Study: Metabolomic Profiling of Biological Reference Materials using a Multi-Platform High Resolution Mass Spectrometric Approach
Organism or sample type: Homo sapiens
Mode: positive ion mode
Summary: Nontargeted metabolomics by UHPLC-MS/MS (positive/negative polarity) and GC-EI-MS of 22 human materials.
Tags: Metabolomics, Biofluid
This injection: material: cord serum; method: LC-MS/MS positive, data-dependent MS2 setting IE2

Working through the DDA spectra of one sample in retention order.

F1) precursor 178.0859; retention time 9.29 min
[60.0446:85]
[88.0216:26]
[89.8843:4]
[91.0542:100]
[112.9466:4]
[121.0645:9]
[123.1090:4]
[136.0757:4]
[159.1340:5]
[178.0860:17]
Ion formula C10H12NO2+; adduct and structure open.
Possible structures for C10H11NO2 [M+H]+ (probability): benzylpenilloaldehyde, O=CCNC(=O)Cc1ccccc1 (8%) | N-formyl-N-methyl-2-phenylacetamide, CN(C=O)C(=O)Cc1ccccc1 (4%) | other (88%)
Assigned peaks: 178.0860: C10H12NO2+ precursor | 136.0757: C8H10NO+ | 121.0645: C8H9O+ | 91.0542: C7H7+ | 60.0446: C2H6NO+

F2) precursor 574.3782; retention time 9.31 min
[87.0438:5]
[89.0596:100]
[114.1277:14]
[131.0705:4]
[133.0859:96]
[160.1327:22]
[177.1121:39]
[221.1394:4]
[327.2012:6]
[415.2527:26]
Ion formula C26H56NO12+; adduct and structure open.
Assigned peaks: 415.2527: C18H39O10+ | 327.2012: C14H31O8+ | 177.1121: C8H17O4+ | 160.1327: C8H18NO2+ | 133.0859: C6H13O3+ | 131.0705: C6H11O3+ | 89.0596: C4H9O2+ | 87.0438: C4H7O2+

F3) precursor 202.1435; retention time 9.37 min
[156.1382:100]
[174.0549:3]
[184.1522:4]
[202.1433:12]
C10H20NO3+; most likely C10H19NO3 as [M+H]+. No structure assigned.
Assigned peaks: 202.1433: C10H20NO3+ precursor | 156.1382: C9H18NO+

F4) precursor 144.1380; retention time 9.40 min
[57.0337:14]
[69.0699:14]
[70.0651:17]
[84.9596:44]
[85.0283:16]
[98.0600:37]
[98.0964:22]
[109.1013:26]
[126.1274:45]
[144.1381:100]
Ion formula C8H18NO+; adduct and structure open.
Assigned peaks: 144.1381: C8H18NO+ precursor | 126.1274: C8H16N+ | 109.1013: C8H13+ | 98.0964: C6H12N+ | 70.0651: C4H8N+ | 69.0699: C5H9+ | 57.0337: C3H5O+

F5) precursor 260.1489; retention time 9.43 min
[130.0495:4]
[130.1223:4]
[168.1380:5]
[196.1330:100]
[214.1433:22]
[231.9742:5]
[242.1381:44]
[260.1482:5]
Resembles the [M+H]+ spectrum of a known compound (CCCNC(CCC(=O)O)C(=O)O, m/z 190.1074); the precursor differs by +C4H6O. Likely C12H21NO5, observed as [M+H]+. The scaffold is a hypothesis.
Assigned peaks: 260.1482: C12H22NO5+ precursor | 242.1381: C12H20NO4+ | 214.1433: C11H20NO3+ | 196.1330: C11H18NO2+ | 168.1380: C10H18NO+ | 130.1223: C7H16NO+ | 130.0495: C5H8NO3+

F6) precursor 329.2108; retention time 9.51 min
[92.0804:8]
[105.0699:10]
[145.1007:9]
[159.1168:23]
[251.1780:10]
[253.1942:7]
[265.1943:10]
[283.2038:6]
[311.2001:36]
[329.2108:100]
Ion formula C21H29O3+; adduct and structure open.
Assigned peaks: 329.2108: C21H29O3+ precursor | 311.2001: C21H27O2+ | 265.1943: C20H25+ | 253.1942: C19H25+ | 159.1168: C12H15+ | 145.1007: C11H13+ | 105.0699: C8H9+

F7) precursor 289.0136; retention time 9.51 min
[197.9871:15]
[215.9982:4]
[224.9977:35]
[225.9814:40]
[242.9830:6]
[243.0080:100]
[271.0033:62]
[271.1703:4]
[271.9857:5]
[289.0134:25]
C11H11Cl2N2O3+; most likely C11H10Cl2N2O3 as [M+H]+. No structure assigned.
Assigned peaks: 289.0134: C11H11Cl2N2O3+ precursor | 271.0033: C11H9Cl2N2O2+ | 243.0080: C10H9Cl2N2O+ | 225.9814: C10H6Cl2NO+ | 224.9977: C10H7Cl2N2+ | 197.9871: C9H6Cl2N+

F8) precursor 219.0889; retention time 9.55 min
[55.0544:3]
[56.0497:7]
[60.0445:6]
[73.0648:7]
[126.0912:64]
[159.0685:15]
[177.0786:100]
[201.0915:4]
C9H16ClN2O2+; most likely C9H15ClN2O2 as [M+H]+. No structure assigned.
Assigned peaks: 177.0786: C7H14ClN2O+ | 159.0685: C7H12ClN2+ | 126.0912: C7H12NO+ | 73.0648: C4H9O+ | 60.0445: C2H6NO+ | 56.0497: C3H6N+

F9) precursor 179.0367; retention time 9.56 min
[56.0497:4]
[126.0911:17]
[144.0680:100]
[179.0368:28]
Ion formula C9H8ClN2+; adduct and structure open.
Possible structures for C9H7ClN2 [M+H]+ (probability): 5-chloroquinolin-8-amine, Nc1ccc(Cl)c2cccnc12 (13%) | other (87%)
Assigned peaks: 179.0368: C9H8ClN2+ precursor | 144.0680: C9H8N2+•

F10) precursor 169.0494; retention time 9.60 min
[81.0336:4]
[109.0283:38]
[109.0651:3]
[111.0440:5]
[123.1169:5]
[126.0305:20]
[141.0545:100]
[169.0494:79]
C8H9O4+; most likely C8H8O4 as [M+H]+. No structure assigned.
Possible structures for C8H8O4 [M+H]+ (probability): 2,6-Dimethoxyquinone, COC1=CC(=O)C=C(OC)C1=O (30%) | 2,5-Dimethoxy-1,4-benzoquinone, COC1=CC(=O)C(OC)=CC1=O (17%) | 4,5-dimethoxycyclohexa-3,5-diene-1,2-dione, COC1=CC(=O)C(=O)C=C1OC (9%) | 3,5-dimethoxycyclohexa-3,5-diene-1,2-dione, COC1=CC(=O)C(=O)C(OC)=C1 (5%) | other (39%)
Assigned peaks: 169.0494: C8H9O4+ precursor | 141.0545: C7H9O3+ | 126.0305: C6H6O3+• | 111.0440: C6H7O2+ | 109.0283: C6H5O2+ | 81.0336: C5H5O+

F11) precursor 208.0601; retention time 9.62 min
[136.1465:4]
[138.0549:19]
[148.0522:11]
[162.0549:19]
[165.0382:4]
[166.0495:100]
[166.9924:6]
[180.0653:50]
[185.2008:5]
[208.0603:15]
Ion formula C10H10NO4+; adduct and structure open.
Assigned peaks: 208.0603: C10H10NO4+ precursor | 180.0653: C9H10NO3+ | 166.0495: C8H8NO3+ | 162.0549: C9H8NO2+ | 148.0522: C9H8O2+• | 138.0549: C7H8NO2+

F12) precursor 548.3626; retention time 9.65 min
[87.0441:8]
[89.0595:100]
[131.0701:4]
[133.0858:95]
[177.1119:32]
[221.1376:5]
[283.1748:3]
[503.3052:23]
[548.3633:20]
C24H54NO12+; most likely C24H50O12 as [M+NH4]+. No structure assigned.
Possible structures for C24H50O12 [M+NH4]+ (probability): CCOCCOCCOCCOCCOCCOCCOCCOCCOCCOCCOCCO (in silico) (13%) | other (87%)
Assigned peaks: 548.3633: C24H54NO12+ precursor | 503.3052: C22H47O12+ | 221.1376: C10H21O5+ | 177.1119: C8H17O4+ | 133.0858: C6H13O3+ | 89.0595: C4H9O2+ | 87.0441: C4H7O2+
